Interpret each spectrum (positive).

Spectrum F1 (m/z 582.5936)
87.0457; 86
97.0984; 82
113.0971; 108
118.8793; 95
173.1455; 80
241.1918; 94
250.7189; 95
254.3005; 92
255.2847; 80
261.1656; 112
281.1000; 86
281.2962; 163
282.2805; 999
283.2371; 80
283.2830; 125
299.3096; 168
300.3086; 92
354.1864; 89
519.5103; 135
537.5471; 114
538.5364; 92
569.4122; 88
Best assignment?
Ion formula C36H76N3O2+; adduct and structure open. Another ion of the same compound would help confirm this. Confidence 0.95. Retention 10.5 min.
Assigned peaks: 113.0971 C7H13O+; 241.1918 C13H25N2O2+; 281.2962 C18H37N2+; 282.2805 C18H36NO+; 283.2371 C16H31N2O2+

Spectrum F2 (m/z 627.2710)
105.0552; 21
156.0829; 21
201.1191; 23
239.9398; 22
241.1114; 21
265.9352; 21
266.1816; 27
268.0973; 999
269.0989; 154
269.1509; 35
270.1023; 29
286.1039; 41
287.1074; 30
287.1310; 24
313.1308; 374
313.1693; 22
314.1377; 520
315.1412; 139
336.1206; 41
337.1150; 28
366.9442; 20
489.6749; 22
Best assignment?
Ion formula C36H39N2O8+; adduct and structure open. Class: Coumarins and derivatives. Confidence 0.99. Retention 5.9 min.
Assigned peaks: 268.0973 C16H14NO3+; 313.1308 C21H17N2O+; 314.1377 C18H20NO4+; 336.1206 C20H18NO4+

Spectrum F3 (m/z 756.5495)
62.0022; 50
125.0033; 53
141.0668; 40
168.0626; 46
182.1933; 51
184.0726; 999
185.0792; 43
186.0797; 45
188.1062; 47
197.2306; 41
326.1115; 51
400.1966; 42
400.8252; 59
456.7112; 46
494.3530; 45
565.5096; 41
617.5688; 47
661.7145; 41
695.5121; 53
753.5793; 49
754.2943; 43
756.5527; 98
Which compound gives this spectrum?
PC 34:3, C42H78NO8P, [M+H]+; phosphatidylcholine by its class-specific fragments. Retention 8.2 min.
Assigned peaks: 62.0022 C4N+; 185.0792 C9H13O4+; 188.1062 C12H14NO+; 756.5527 C42H79NO8P+ (precursor)

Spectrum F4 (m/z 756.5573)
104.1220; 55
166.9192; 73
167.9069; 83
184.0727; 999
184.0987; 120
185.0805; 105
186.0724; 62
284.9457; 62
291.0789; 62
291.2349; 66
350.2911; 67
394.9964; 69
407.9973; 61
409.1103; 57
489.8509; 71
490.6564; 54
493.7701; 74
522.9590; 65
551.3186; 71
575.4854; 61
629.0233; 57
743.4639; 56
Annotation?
Level 3: PC 34:3 | C42H78NO8P | [M+H]+. Retention 7.5 min.
Assigned peaks: 185.0805 C9H13O4+; 350.2911 C18H40NO5+

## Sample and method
MS platform: maXis
Preparation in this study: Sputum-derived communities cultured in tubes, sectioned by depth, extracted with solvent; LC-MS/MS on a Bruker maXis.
Run type: standard
Project: 3D WinCF Tubes
